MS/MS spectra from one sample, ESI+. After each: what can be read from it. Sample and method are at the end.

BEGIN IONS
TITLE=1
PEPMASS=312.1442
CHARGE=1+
56.0500 14 C3H6N+
69.0339 20 C4H5O+
70.0655 42 C4H8N+
72.0811 31 C4H10N+
81.0337 16 C5H5O+
84.0809 28 C5H10N+
86.0966 18 C5H12N+
99.0442 34 C5H7O2+
104.0530 22
116.0708 54 C5H10NO2+
120.0809 39 C8H10N+
130.0657 12 C9H8N+
132.0811 25 C9H10N+
136.0762 86 C8H10NO+
145.0736 18
151.0392 58 C8H7O3+
171.1493 25
174.0915 11 C11H12NO+
197.0675 85
199.1450 12
210.1492 13 C12H20NO2+
248.1279 81 C14H18NO3+ loss of CH2O2 + H2O
249.1321 16
276.1231 81 C15H18NO4+ loss of 2 H2O
277.1267 18
294.1338 100 C15H20NO5+ loss of H2O
295.1046 11
295.1371 22
END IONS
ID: Ion C15H22NO6+, likely [M+H]+ of C15H21NO6; structure open. Confidence 0.91. RT 0.9 min.

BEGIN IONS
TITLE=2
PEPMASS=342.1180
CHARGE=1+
70.0655 25 C4H8N+
72.0811 22 C4H10N+
84.0809 17 C5H10N+
91.0543 24 C7H7+
96.0444 7 C5H6NO+
100.0758 14 C5H10NO+
116.0708 27 C5H10NO2+
118.0864 7 C5H12NO2+
120.0810 58 C8H10N+
130.0654 22 C9H8N+
132.0812 12 C9H10N+
143.0860 7 C11H11+
144.0812 12 C10H10N+
162.0914 9 C10H12NO+
166.0865 33 C9H12NO2+
171.0807 14 C12H11O+
198.0919 33 C13H12NO+
209.0924 7
244.0970 41 C14H14NO3+ loss of CH6O5
252.9909 7
278.1024 51 C14H16NO5+ loss of CH2O2 + H2O
279.1066 7
296.1130 28 C14H18NO6+ loss of CH2O2
306.0973 100 C15H16NO6+ loss of 2 H2O
307.1011 17
324.1079 55 C15H18NO7+ loss of H2O
325.1115 11
342.1183 21 precursor
END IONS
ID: Ion C15H20NO8+, likely [M+H]+ of C15H19NO8; structure open. Confidence 0.97. RT 0.5 min.
Candidates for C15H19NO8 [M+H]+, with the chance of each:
  0.15 O=C(O)C(Cc1ccccc1)NC(=O)C1OC(O)C(O)C(O)C1O (in silico)
  0.05 O=C(O)C(Cc1ccccc1)NCC(=O)C(O)C(O)C(O)C(=O)O
  0.80 something else

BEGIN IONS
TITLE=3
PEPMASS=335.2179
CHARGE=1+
70.0655 20 C4H8N+
72.0811 12 C4H10N+
74.0604 7 C3H8NO+
81.0337 9 C5H5O+
84.0445 10 C4H6NO+
84.0809 89 C5H10N+
86.0966 36 C5H12N+
98.0966 8 C6H12N+
104.0529 14
120.0810 20 C8H10N+
147.0555 8 C8H7N2O+
150.0587 19
154.1228 17 C9H16NO+
159.0764 11 C6H11N2O3+
164.1073 19 C10H14NO+
166.0865 10 C9H12NO2+
173.1289 15 C8H17N2O2+
173.1653 8 C9H21N2O+
174.1323 7
176.1075 9 C11H14NO+
187.1444 10 C9H19N2O2+
189.0073 8
251.1755 100 C14H23N2O2+ loss of CH8O4
252.1793 19
281.1497 10
281.1856 14 C15H25N2O3+ loss of 3 H2O
317.2074 15 C15H29N2O5+ loss of H2O
335.2178 11 precursor
END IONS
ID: Ion C15H31N2O6+, likely [M+H]+ of C15H30N2O6; structure open. Confidence 0.76. RT 0.5 min.

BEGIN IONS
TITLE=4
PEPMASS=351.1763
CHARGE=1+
70.0654 29 C4H8N+
72.0447 17 C3H6NO+
72.0811 8 C4H10N+
81.0337 10 C5H5O+
83.0493 7 C5H7O+
84.0809 35 C5H10N+
85.0285 21 C4H5O2+
86.0965 80 C5H12N+
97.0283 9 C5H5O2+
116.0705 8 C5H10NO2+
120.0810 75 C8H10N+
129.1025 8 C6H13N2O+
130.0866 8 C6H12NO2+
132.1021 79 C6H14NO2+
136.0761 18 C8H10NO+
141.0660 8 C6H9N2O2+
143.1182 79 C7H15N2O+
167.1180 16 C9H15N2O+
185.1288 57 C9H17N2O2+
189.1236 46 C8H17N2O3+
191.1183 38 C11H15N2O+
195.1133 9
221.1286 19 C12H17N2O2+
231.1339 100 C10H19N2O4+
251.1394 8 C13H19N2O3+
267.1341 59 C13H19N2O4+ loss of CH8O4
268.1376 9
315.1555 12 C14H23N2O6+ loss of 2 H2O
END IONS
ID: Ion C14H27N2O8+, likely [M+H]+ of C14H26N2O8; structure open. Confidence 0.97. RT 0.8 min.

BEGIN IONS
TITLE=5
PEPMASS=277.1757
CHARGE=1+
72.0811 3
81.0336 5 C5H5O+
84.0445 3
84.0809 11 C5H10N+
86.0965 20 C5H12N+
96.0444 4 C5H6NO+
128.1072 13 C7H14NO+
129.1025 4
132.1022 5 C6H14NO2+
145.1338 7 C7H17N2O+
163.0615 6
164.1072 23 C10H14NO+
214.1076 5 C10H16NO4+ loss of C2H9NO
223.1442 100 C12H19N2O2+ loss of 3 H2O
224.1477 14
230.1387 9 C11H20NO4+ loss of CH5NO
231.1426 5
258.1336 6
259.1375 3
260.1132 4
277.1758 10 precursor
END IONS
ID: Ion C12H25N2O5+, likely [M+H]+ of C12H24N2O5; structure open. Confidence 0.96. RT 0.3 min.
Candidates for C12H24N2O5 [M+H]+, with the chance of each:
  0.15 CC(=O)NCCCCCNCC(=O)C(O)C(O)CO (in silico)
  0.05 CC(=O)NCCCCCNCC1(O)OCC(O)C1O (in silico)
  0.80 something else

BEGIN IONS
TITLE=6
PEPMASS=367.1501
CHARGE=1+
85.0285 16 C4H5O2+
120.0810 10
130.0655 29 C9H8N+
132.0811 18 C9H10N+
144.0811 33 C10H10N+
146.0603 48 C9H8NO+
156.0810 36 C11H10N+
168.0809 15 C12H10N+
170.0602 10 C11H8NO+
183.0921 12 C12H11N2+
188.0710 100 C11H10NO2+
189.0745 14
202.0870 18 C12H12NO2+
218.0662 15 C8H12NO6+
221.1286 7
229.0973 94 C13H13N2O2+
230.0826 7
230.1010 15
240.1021 8 C15H14NO2+
252.0728 10
258.1126 20 C15H16NO3+
271.1079 9
276.1230 24 C15H18NO4+ loss of C2H5NO3
303.1341 7 C16H19N2O4+ loss of CH2O2 + H2O
331.1286 14
332.1131 41 C17H18NO6+ loss of H2O + NH3
349.1395 36
350.1429 10
END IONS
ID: C17H22N2O7, [M+H]+: 1-beta-D-Glucopyranosyl-L-tryptophan or an isomer (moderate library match). NC(Cc1cn(C2OC(CO)C(O)C(O)C2O)c2ccccc12)C(=O)O. RT 0.9 min.

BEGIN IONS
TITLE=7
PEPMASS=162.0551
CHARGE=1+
85.0285 1 C4H5O2+ loss of C5H3N
99.0441 1
106.0653 1 C7H8N+ loss of C2O2
116.0497 4 C8H6N+ loss of CH2O2
120.0809 1
134.0603 10 C8H8NO+ loss of CO
135.0636 1
139.9825 1
144.0447 7 C9H6NO+ loss of H2O
145.0479 1
162.0550 100 precursor
END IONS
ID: Ion C9H8NO2+, likely [M+H]+ of C9H7NO2; structure open. Confidence 0.87. RT 0.5 min.

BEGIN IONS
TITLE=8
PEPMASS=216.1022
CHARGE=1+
70.0654 13 C4H8N+
72.0811 6
86.0965 3
93.0700 3
96.0445 26 C5H6NO+
102.0551 3
116.0708 5 C5H10NO2+
121.0650 100 C8H9O+ loss of C5H5NO
122.0684 8
125.0236 6
130.0502 9
148.0607 6
158.1176 4
170.0813 4
198.0766 19
216.1021 23 precursor
END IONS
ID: Ion formula C13H14NO2+; adduct and structure open. Confidence 1.00. RT 0.8 min.

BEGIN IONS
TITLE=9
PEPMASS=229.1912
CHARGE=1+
60.0561 11
70.0655 12 C4H8N+
72.0811 5 C4H10N+
84.0809 25 C5H10N+
86.0602 7 C4H8NO+
86.0965 19 C5H12N+
98.0601 4
98.0965 52 C6H12N+
113.0823 27
114.0664 8
116.0707 3
128.1073 6 C7H14NO+
130.1091 24
138.0554 4
142.1229 8 C8H16NO+ loss of C4H9NO
151.0868 7
156.1385 3
171.1493 100 C9H19N2O+ loss of C3H6O
172.1526 10
184.1336 7 C10H18NO2+ loss of C2H7N
201.1602 4
211.1809 5 C12H23N2O+ loss of H2O
212.0921 5
229.1912 40 precursor
END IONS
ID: Ion C12H25N2O2+, likely [M+H]+ of C12H24N2O2; structure open. Confidence 0.93. RT 0.5 min.

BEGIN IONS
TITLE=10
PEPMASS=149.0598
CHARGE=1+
56.0500 8
79.0544 40 C6H7+ loss of C3H2O2
80.0578 3
84.0445 66
85.0479 6
93.0700 7 C7H9+ loss of C2O2
102.0551 21
103.0544 100 C8H7+ loss of CH2O2
104.0530 7
104.0577 9
107.0493 53 C7H7O+ loss of C2H2O
108.0526 4
121.0650 5 C8H9O+ loss of CO
128.0196 5
130.0502 17
131.0495 10 C9H7O+ loss of H2O
133.0321 6
149.0598 6 precursor
END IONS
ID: Ion C9H9O2+, likely [M+H]+ of C9H8O2; structure open. Confidence 0.99. RT 0.5 min.

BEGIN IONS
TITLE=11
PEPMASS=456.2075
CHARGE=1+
61.0289 7 C2H5O2+
69.0339 3
70.0655 4 C4H8N+
81.0336 3
84.0809 3
85.0285 11 C4H5O2+
86.0965 33 C5H12N+
88.0394 6 C3H6NO2+
91.0390 7 C3H7O3+
97.0285 12 C5H5O2+
99.0442 3
113.0348 4
127.0392 6 C6H7O3+
132.1022 44 C6H14NO2+
137.0463 10
143.0580 4
164.1071 4
182.0816 3
210.1127 10 C11H16NO3+
212.1284 11 C11H18NO3+
230.1388 26 C11H20NO4+
248.1494 8 C11H22NO5+
258.1337 100 C12H20NO5+
259.1371 13
276.1443 84 C12H22NO6+
277.1478 10
420.1864 5 C18H30NO10+ loss of 2 H2O
438.1975 4 C18H32NO11+ loss of H2O
END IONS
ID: Ion formula C18H34NO12+; adduct and structure open. Confidence 1.00. RT 0.4 min.

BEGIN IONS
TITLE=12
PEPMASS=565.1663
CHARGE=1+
81.0337 17 C5H5O+
136.0622 100 C5H6N5+
137.0656 5
216.0881 5
332.0755 16 C10H15N5O6P+
END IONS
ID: Ion C20H26N10O8P+, likely [M+H]+ of C20H25N10O8P; structure open. Confidence 0.98. RT 0.5 min.
Candidates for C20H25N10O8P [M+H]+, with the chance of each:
  0.26 dApdA, Nc1ncnc2c1ncn2C1CC(O)C(COP(=O)(O)OC2CC(n3cnc4c(N)ncnc43)OC2CO)O1
  0.19 Nc1ncnc2c1ncn2C1CC(O)C(COP(=O)(O)OCC2OC(n3cnc4c(N)ncnc43)CC2O)O1
  0.55 something else

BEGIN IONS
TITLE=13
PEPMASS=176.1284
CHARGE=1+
56.0500 7 C3H6N+
69.0702 7 C5H9+
70.0654 11 C4H8N+
71.0494 4 C4H7O+
74.0239 26 C2H4NO2+
88.9685 3
95.0856 36 C7H11+ loss of CH7NO3
100.0758 9
101.0792 12
106.9920 4
112.1122 100 C7H14N+ loss of CH2O2 + H2O
113.0711 9
113.0963 5 C7H13O+ loss of CH5NO2
113.1155 9
115.0869 4
118.0653 3
125.0029 7
128.9510 9
130.1230 85 C7H16NO+ loss of CH2O2
131.1263 7
135.9457 3
146.9615 4
157.0759 4
158.1176 17 C8H16NO2+ loss of H2O
159.0765 14
176.1285 8 precursor
END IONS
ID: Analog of 2-amino-3-hydroxynonanoic acid (CCCCCCC(O)C(N)C(=O)O); mass difference -14.0157, -CH2. 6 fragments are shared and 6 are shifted. Ion C8H18NO3+, neutral C8H17NO3. The formula is firmer than the structure. RT 0.9 min.

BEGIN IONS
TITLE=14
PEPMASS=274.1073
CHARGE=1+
60.0448 2 C2H6NO+
70.0654 4 C4H8N+
72.0811 3 C4H10N+
81.0337 2 C5H5O+
84.0445 1 C4H6NO+
84.0809 8 C5H10N+
85.0285 2 C4H5O2+
86.0966 7
98.0965 5
99.0441 2 C5H7O2+
110.0602 2 C6H8NO+
110.0714 1
112.0759 1 C6H10NO+
113.0235 2 C5H5O3+
114.0916 3
116.0708 4 C5H10NO2+
120.0809 2 C8H10N+
128.1072 2
129.1027 2
130.0502 2 C5H8NO3+
130.0865 4
132.1022 3
143.1182 2
171.0765 2
189.1239 1
210.0760 1 C10H12NO4+ loss of C5H4
259.0842 6 C14H13NO4+•
274.1075 100 precursor
END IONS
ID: Best ion formula, uncertain: C15H16NO4+. Confidence 0.53. RT 0.7 min.

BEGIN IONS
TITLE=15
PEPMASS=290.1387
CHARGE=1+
70.0654 3 C4H8N+
72.0810 3 C4H10N+
81.0337 54 C5H5O+
82.0370 3
84.0808 6 C5H10N+
86.0601 3 C4H8NO+
86.0965 4 C5H12N+
124.0396 3 C6H6NO2+
130.0866 3 C6H12NO2+
131.0818 2
132.0657 3 C5H10NO3+
132.1021 2
143.1183 2
152.0709 4 C8H10NO2+
159.0764 2
227.1389 2
237.1597 3
275.1153 36 C15H17NO4+•
276.1186 5
290.1387 100 precursor
END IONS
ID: Best ion formula, uncertain: C16H20NO4+. Confidence 0.81. RT 0.9 min.

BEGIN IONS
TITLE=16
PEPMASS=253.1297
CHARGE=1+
70.0655 41 C4H8N+
84.0810 35 C5H10N+
87.0442 12 C4H7O2+
96.0445 11 C5H6NO+
98.0602 10 C5H8NO+
108.0445 13 C6H6NO+
112.0872 11 C5H10N3+
120.0811 8 C8H10N+
122.0967 30 C8H12N+
130.0865 12 C6H12NO2+
138.0665 11 C6H8N3O+
147.0920 12 C9H11N2+
148.1124 19 C10H14N+
150.0915 11 C9H12NO+
162.0912 11 C10H12NO+ loss of CH5N3O2
164.1185 9 C9H14N3+ loss of C2H3NO3
165.1025 25 C9H13N2O+ loss of C2H4N2O2
166.0865 31 C9H12NO2+ loss of C2H5N3O
181.1451 13 C9H17N4+ loss of C2O3
191.0819 9 C10H11N2O2+ loss of CH6N2O
191.1183 22
207.1132 15
208.0974 10
225.1348 10 C10H17N4O2+ loss of CO
227.1392 21
236.1033 19 C11H14N3O3+ loss of NH3
237.1236 13
253.1297 100 precursor
END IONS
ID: Ion C11H17N4O3+, likely [M+H]+ of C11H16N4O3; structure open. Confidence 0.82. RT 0.7 min.

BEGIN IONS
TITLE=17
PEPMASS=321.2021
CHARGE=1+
84.0809 60 C5H10N+
85.0843 3
86.0965 60 C5H12N+
87.0999 3
130.0502 17 C5H8NO3+
132.1022 53 C6H14NO2+
133.1054 4
140.1073 35 C8H14NO+
141.1106 4
142.1229 8 C8H16NO+
148.0608 3
159.1493 8 C8H19N2O+
164.1072 11 C10H14NO+
171.1494 4
172.0606 5 C7H10NO4+
176.1073 6 C11H14NO+
190.0714 6 C7H12NO5+
237.1599 100 C13H21N2O2+ loss of CH8O4
238.1634 15
249.1599 6 C14H21N2O2+ loss of H8O4
267.1704 20 C14H23N2O3+ loss of 3 H2O
268.1740 3
285.1810 10 C14H25N2O4+ loss of 2 H2O
303.1915 20 C14H27N2O5+ loss of H2O
321.2021 17 precursor
END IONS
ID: Ion C14H29N2O6+, likely [M+H]+ of C14H28N2O6; structure open. Confidence 0.96. RT 0.4 min.
Candidates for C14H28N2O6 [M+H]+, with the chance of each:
  0.20 CCC(=O)NCCCCCNCC(=O)C(O)C(O)C(O)CO (in silico)
  0.80 something else

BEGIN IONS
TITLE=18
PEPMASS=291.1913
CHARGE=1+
81.0336 4 C5H5O+
84.0809 9 C5H10N+
86.0965 17 C5H12N+
142.1229 10 C8H16NO+
159.0278 4
159.1492 7 C8H19N2O+
164.1071 28 C10H14NO+
165.1105 3
181.1338 4 C10H17N2O+
228.1230 4
237.1598 100 C13H21N2O2+ loss of 3 H2O
238.1634 16
291.1915 11 precursor
END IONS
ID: Best ion formula, uncertain: C13H27N2O5+. Confidence 0.51. RT 0.4 min.
Candidates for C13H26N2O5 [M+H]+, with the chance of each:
  0.13 CCC(=O)NCCCCCNCC(=O)C(O)C(O)CO (in silico)
  0.87 something else

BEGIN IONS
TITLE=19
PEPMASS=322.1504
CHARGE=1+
70.0655 25 C4H8N+
81.0337 41 C5H5O+
84.0446 12 C4H6NO+
84.0809 35 C5H10N+
86.0965 58 C5H12N+
108.0445 14 C6H6NO+
111.0442 28 C6H7O2+
116.0707 14 C5H10NO2+
125.0236 59 C6H5O3+
130.0865 10 C6H12NO2+
130.1091 10
132.1023 13 C6H14NO2+
143.1183 13
164.1073 15 C10H14NO+
210.1129 13 C11H16NO3+
221.1288 43
222.1323 18
240.1231 21 C12H18NO4+ loss of CH6O4
258.1339 100 C12H20NO5+ loss of CH2O2 + H2O
259.1375 13
262.1190 24
267.1339 51
268.1373 13
276.1441 42 C12H22NO6+ loss of CH2O2
286.1290 93 C13H20NO6+ loss of 2 H2O
287.1323 11
304.1398 69 C13H22NO7+ loss of H2O
305.1433 11
END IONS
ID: Ion C13H24NO8+, likely [M+H]+ of C13H23NO8; structure open. Class: Carboxylic acids and derivatives. Confidence 0.96. RT 0.6 min.

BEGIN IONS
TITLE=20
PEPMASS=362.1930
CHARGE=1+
70.0654 12 C4H8N+
72.0811 9 C4H10N+
74.0603 20 C3H8NO+
84.0446 16 C4H6NO+
84.0809 19 C5H10N+
86.0966 100 C5H12N+
87.0999 7
102.0551 39 C4H8NO2+
110.0716 6 C5H8N3+
116.0708 11 C5H10NO2+
120.0658 89 C4H10NO3+
129.0662 8 C5H9N2O2+
130.0502 6 C5H8NO3+
130.0866 7 C6H12NO2+
132.1023 9 C6H14NO2+
141.0665 6 C6H9N2O2+
143.1182 8 C7H15N2O+
187.1444 11 C9H19N2O2+
197.1289 36 C10H17N2O2+
201.1240 25 C9H17N2O3+
203.1395 9 C9H19N2O3+
215.1392 87 C10H19N2O3+
216.1426 7
225.1232 10 C11H17N2O3+
231.0978 5 C9H15N2O5+
243.1341 24 C11H19N2O4+
326.1716 25 C15H24N3O5+ loss of 2 H2O
327.1744 6
END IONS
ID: Ion C15H28N3O7+, likely [M+H]+ of C15H27N3O7; structure open. Confidence 0.96. RT 0.6 min.
Candidates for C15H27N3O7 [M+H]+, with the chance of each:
  0.25 Ile-Glu-Thr, CCC(C)C(N)C(=O)NC(CCC(=O)O)C(=O)NC(C(=O)O)C(C)O
  0.05 Leu-Glu-Thr, CC(C)CC(N)C(=O)NC(CCC(=O)O)C(=O)NC(C(=O)O)C(C)O
  0.70 something else

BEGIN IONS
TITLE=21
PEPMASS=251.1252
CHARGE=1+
70.0655 13 C4H8N+
72.0811 8 C4H10N+
81.0337 7 C5H5O+
84.0809 13 C5H10N+
86.0965 8 C5H12N+
87.0441 5 C4H7O2+
88.0870 12 C3H10N3+
96.0444 18 C5H6NO+
113.0823 100 C4H9N4+
120.0811 8
121.0398 9 C6H5N2O+
122.0966 9
130.0863 5 C6H12NO2+
137.0462 15 C5H5N4O+
139.0505 13 C6H7N2O2+
140.0934 8 C5H10N5+
147.0223 5
163.0614 7 C7H7N4O+ loss of C3H8N2O
166.0865 8
188.1186 5
192.0770 18 C9H10N3O2+ loss of CH5N3
206.1177 13
207.1129 22
216.0880 9 C10H10N5O+ loss of H2O + NH3
233.1145 59 C10H13N6O+ loss of H2O
234.1125 15
235.1442 6
251.1248 46 precursor
END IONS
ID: Best ion formula, uncertain: C10H15N6O2+. Confidence 0.65. RT 0.6 min.

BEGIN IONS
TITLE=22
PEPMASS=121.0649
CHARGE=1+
56.0500 1
74.0603 2
77.0388 2 C6H5+ loss of C2H4O
91.0543 25 C7H7+ loss of CH2O
92.0576 2
93.0699 40 C7H9+ loss of CO
94.0733 3
95.0492 16 C6H7O+ loss of C2H2
103.0543 30 C8H7+ loss of H2O
104.0577 3
105.0448 1
107.0731 5
112.0395 4
121.0650 100 precursor
END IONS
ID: Ion formula C8H9O+; adduct and structure open. Confidence 1.00. RT 0.3 min.
